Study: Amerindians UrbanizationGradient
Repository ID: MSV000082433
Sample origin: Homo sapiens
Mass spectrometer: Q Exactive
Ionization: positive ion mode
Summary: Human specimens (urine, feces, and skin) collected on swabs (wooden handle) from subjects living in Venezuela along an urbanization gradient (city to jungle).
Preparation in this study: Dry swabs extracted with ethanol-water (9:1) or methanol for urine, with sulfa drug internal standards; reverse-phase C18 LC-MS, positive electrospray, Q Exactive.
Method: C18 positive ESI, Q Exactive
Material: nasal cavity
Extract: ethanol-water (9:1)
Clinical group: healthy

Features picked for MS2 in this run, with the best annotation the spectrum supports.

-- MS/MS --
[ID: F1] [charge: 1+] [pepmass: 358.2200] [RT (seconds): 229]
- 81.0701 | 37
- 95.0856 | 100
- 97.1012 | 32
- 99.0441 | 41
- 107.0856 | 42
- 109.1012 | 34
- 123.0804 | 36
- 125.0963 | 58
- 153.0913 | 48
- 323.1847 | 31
Peaks explained: 153.0913 C9H13O2+, 107.0856 C8H11+, 99.0441 C5H7O2+, 95.0856 C7H11+. Likely formula C18H28O6 ([M+NH4]+, ion C18H32NO6+). Estimated probability 0.96.

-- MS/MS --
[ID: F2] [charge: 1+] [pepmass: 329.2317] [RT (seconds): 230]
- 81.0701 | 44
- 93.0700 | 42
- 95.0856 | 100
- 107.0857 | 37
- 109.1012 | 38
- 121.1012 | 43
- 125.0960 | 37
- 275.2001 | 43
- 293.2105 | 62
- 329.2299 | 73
No confident match or formula.

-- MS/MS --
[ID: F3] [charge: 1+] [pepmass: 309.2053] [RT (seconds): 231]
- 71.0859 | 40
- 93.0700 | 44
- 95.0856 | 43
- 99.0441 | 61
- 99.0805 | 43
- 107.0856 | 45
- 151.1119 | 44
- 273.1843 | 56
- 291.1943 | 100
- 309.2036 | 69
Unknown.

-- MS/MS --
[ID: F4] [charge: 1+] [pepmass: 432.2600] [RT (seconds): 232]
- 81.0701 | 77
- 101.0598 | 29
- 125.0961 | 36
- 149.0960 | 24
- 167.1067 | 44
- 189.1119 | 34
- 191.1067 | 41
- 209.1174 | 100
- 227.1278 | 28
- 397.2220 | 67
Main product ions: 397.2220 C21H33O7+, 209.1174 C12H17O3+, 191.1067 C12H15O2+, 189.1119 C9H17O4+, 167.1067 C10H15O2+, 81.0701 C6H9+. Likely formula C21H34O8 ([M+NH4]+, ion C21H38NO8+). Estimated probability 0.99.

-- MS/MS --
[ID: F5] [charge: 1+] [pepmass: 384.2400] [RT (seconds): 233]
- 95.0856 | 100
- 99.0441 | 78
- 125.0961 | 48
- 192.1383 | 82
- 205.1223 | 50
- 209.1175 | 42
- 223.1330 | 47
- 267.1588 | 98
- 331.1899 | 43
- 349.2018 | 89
Assigned ions: 267.1588 C15H23O4+, 95.0856 C7H11+. The ion is C20H34NO6+. Estimated probability 0.98.

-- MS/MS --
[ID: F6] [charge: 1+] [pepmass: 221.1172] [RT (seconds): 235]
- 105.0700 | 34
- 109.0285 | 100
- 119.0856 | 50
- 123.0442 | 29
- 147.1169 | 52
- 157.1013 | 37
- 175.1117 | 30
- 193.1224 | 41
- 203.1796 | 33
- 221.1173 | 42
Fragments: 193.1224 C12H17O2+, 147.1169 C11H15+, 119.0856 C9H11+, 109.0285 C6H5O2+. The ion is C13H17O3+. Estimated probability 1.00.

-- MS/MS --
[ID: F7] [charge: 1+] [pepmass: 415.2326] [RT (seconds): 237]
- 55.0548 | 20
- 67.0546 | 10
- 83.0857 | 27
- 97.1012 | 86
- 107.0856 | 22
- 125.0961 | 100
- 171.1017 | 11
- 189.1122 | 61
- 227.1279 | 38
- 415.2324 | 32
Main product ions: 227.1279 C12H19O4+, 189.1122 C9H17O4+, 107.0856 C8H11+, 97.1012 C7H13+, 83.0857 C6H11+, 55.0548 C4H7+. The ion is C21H35O8+. Estimated probability 0.94.

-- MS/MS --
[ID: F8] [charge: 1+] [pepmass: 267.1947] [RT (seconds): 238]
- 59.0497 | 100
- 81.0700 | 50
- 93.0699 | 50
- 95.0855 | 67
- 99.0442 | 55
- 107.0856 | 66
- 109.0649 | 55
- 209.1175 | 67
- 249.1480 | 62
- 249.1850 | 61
Likely formula C16H26O3 ([M+H]+, ion C16H27O3+). Estimated probability 0.81.

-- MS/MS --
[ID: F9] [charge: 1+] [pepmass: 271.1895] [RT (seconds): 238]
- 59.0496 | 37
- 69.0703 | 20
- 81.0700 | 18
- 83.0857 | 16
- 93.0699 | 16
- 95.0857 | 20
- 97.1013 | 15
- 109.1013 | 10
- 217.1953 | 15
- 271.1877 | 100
Assigned ions: 95.0857 C7H11+, 69.0703 C5H9+. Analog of Nephrosteranic acid (CCCCCCCCCCCC1OC(=O)C(C)C1C(=O)O); mass difference -28.0313, -C2H4. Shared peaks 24, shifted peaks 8. So [M+H]+ of C15H26O4. The formula is firmer than the structure.

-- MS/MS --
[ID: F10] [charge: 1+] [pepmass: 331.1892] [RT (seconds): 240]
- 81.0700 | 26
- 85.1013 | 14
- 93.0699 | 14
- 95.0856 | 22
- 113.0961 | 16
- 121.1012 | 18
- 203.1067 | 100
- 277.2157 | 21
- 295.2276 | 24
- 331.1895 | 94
Fragments: 203.1067 C13H15O2+, 113.0961 C7H13O+, 95.0856 C7H11+, 81.0700 C6H9+. The ion is C20H27O4+. Estimated probability 0.99.

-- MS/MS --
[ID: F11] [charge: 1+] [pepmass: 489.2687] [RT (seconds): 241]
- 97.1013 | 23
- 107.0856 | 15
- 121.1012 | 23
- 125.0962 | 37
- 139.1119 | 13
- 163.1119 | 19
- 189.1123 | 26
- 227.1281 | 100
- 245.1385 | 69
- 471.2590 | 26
The ion is C24H41O10+. Estimated probability 0.98.

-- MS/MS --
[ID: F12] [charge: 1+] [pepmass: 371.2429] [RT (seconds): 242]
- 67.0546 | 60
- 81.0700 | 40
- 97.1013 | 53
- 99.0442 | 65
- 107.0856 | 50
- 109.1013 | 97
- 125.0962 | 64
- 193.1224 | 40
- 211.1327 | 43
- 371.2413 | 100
The ion is C20H35O6+. This ion alone may not settle the call. Estimated probability 0.94.

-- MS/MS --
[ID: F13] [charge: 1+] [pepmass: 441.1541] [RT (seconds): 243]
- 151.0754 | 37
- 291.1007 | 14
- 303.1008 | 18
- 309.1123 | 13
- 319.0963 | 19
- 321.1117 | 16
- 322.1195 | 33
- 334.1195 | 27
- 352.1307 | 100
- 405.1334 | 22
Fragment formulas: 405.1334 C24H21O6+, 151.0754 C9H11O2+. Ion formula probably C24H25O8+. Estimated probability 0.56.

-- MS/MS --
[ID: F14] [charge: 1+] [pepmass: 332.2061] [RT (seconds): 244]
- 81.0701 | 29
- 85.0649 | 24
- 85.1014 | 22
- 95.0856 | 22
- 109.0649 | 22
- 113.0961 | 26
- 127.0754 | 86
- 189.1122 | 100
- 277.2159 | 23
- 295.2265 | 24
Assigned ions: 189.1122 C9H17O4+, 127.0754 C7H11O2+. Likely formula C16H26O6 ([M+NH4]+, ion C16H30NO6+). Estimated probability 0.93.

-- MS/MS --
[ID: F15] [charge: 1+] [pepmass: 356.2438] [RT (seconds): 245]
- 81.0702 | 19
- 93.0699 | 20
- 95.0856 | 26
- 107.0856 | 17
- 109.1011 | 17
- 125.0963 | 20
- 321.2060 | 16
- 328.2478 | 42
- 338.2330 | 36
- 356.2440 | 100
Fragment formulas: 338.2330 C19H32NO4+, 328.2478 C18H34NO4+, 109.1011 C8H13+, 95.0856 C7H11+, 93.0699 C7H9+, 81.0702 C6H9+. The ion is C19H34NO5+. Estimated probability 0.93.

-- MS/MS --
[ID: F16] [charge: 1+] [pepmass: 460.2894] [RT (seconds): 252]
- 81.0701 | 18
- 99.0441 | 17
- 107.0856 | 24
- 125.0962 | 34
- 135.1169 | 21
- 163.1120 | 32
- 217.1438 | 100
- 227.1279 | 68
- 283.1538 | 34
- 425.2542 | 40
Fragments: 425.2542 C23H37O7+, 227.1279 C12H19O4+, 217.1438 C11H21O4+. Likely formula C23H38O8 ([M+NH4]+, ion C23H42NO8+). Estimated probability 0.98.

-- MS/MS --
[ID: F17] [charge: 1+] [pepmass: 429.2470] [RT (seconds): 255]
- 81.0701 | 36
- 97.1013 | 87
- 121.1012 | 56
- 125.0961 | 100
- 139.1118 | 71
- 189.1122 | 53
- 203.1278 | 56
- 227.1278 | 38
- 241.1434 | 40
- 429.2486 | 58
Peaks explained: 203.1278 C10H19O4+, 139.1118 C9H15O+, 97.1013 C7H13+. The ion is C22H37O8+. Estimated probability 0.98.

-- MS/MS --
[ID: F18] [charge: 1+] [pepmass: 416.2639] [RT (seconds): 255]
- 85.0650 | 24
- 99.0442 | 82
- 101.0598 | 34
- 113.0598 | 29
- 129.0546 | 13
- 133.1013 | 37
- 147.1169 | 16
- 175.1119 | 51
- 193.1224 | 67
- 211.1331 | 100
Main product ions: 211.1331 C12H19O3+, 193.1224 C12H17O2+, 175.1119 C12H15O+, 113.0598 C6H9O2+, 101.0598 C5H9O2+, 99.0442 C5H7O2+. Likely formula C21H34O7 ([M+NH4]+, ion C21H38NO7+). Estimated probability 0.97.

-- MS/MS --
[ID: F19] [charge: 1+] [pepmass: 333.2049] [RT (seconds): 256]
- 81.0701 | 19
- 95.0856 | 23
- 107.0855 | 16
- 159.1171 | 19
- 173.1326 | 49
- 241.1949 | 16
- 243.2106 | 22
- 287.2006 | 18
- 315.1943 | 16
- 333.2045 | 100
Fragment formulas: 173.1326 C13H17+, 95.0856 C7H11+. The ion is C20H29O4+. Estimated probability 1.00.

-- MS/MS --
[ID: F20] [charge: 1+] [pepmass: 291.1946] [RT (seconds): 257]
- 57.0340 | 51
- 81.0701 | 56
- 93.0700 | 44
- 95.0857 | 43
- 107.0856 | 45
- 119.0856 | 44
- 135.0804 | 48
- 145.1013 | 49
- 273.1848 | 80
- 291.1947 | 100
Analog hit: FA 18:3;O2 | [M+H-H2O]+ | delta -2.0157 | -H2. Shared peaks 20, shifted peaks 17. That gives C18H27O3+. The scaffold is a hypothesis.

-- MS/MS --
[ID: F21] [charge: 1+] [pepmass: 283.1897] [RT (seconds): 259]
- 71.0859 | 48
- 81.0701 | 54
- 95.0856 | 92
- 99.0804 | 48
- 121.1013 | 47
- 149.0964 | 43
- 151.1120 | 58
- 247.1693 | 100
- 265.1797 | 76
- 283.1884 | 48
Assigned ions: 265.1797 C16H25O3+, 247.1693 C16H23O2+, 151.1120 C10H15O+, 149.0964 C10H13O+, 95.0856 C7H11+, 81.0701 C6H9+. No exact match. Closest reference: FA 18:2;O3 ([M+H-H2O]+ 311.2217), shifted by -28.0313 (-C2H4). (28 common, 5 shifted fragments) That gives C16H27O4+. The link is tentative.

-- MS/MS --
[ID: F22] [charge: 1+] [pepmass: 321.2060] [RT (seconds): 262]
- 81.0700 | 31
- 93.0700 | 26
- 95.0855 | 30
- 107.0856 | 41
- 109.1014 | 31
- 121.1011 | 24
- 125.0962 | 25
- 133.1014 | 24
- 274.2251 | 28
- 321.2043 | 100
Fragment formulas: 109.1014 C8H13+, 107.0856 C8H11+, 95.0855 C7H11+, 93.0700 C7H9+, 81.0700 C6H9+. Ion formula probably C19H29O4+. Estimated probability 0.76.

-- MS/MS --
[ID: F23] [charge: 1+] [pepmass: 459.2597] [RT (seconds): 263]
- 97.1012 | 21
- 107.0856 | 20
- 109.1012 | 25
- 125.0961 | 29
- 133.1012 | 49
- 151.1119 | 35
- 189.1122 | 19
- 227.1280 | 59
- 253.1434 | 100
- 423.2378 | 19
The ion is C23H39O9+. Estimated probability 0.96.

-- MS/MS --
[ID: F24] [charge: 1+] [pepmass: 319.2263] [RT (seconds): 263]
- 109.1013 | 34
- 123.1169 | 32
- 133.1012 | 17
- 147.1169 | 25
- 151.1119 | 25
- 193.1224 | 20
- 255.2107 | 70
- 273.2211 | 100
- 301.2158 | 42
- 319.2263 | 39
Fragment formulas: 301.2158 C20H29O2+, 273.2211 C19H29O+, 255.2107 C19H27+, 109.1013 C8H13+. The ion is C20H31O3+. Estimated probability 1.00.

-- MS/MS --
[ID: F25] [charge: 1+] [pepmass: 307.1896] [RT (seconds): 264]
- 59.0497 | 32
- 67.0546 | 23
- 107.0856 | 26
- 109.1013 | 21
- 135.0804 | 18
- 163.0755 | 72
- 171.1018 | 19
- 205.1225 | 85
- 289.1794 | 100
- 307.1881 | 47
Peaks explained: 289.1794 C18H25O3+, 205.1225 C13H17O2+, 163.0755 C10H11O2+. The ion is C18H27O4+. Estimated probability 1.00.

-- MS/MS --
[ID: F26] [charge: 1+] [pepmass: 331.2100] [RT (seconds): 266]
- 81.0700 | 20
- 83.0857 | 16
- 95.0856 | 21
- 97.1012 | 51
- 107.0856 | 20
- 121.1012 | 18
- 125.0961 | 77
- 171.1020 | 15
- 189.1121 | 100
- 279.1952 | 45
Likely formula C17H30O6 ([M+H]+, ion C17H31O6+). Estimated probability 0.93.
Chance of each structure for C17H30O6 [M+H]+: O=C(O)CCCCCCCOC(=O)CCCCCCCC(=O)O (in silico): 0.10 | not listed: 0.90

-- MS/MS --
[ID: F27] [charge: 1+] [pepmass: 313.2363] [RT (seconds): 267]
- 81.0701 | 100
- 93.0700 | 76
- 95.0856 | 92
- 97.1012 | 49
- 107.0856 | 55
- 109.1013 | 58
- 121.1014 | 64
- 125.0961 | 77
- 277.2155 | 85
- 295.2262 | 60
Fragment formulas: 277.2155 C18H29O2+, 95.0856 C7H11+, 81.0701 C6H9+. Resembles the [M+H]+ spectrum of FA 18:3;O (m/z 295.2268); the precursor differs by +H2O. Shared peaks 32, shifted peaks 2. That gives C18H33O4+. The link is tentative.

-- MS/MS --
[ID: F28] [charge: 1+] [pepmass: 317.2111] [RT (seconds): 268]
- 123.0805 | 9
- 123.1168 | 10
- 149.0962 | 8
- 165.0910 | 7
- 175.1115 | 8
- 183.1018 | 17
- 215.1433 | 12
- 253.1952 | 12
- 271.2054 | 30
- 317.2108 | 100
The ion is C20H29O3+. Estimated probability 1.00.

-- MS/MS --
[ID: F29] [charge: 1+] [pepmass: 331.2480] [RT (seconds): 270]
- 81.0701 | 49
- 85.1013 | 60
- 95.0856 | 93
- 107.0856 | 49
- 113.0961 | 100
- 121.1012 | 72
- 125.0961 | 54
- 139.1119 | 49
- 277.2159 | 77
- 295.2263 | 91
Fragments: 113.0961 C7H13O+, 95.0856 C7H11+. Level 3: related to FA 18:1;O2, with +O (+15.9949 Da). 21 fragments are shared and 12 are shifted. That gives C18H34O5 ([M+H]+). The scaffold is a hypothesis.

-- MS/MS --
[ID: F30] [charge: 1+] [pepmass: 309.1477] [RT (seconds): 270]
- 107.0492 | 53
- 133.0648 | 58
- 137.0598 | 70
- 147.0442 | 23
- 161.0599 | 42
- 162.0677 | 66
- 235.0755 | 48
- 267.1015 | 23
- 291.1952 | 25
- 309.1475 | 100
Main product ions: 137.0598 C8H9O2+, 133.0648 C9H9O+. The ion is C20H21O3+. Estimated probability 0.98.
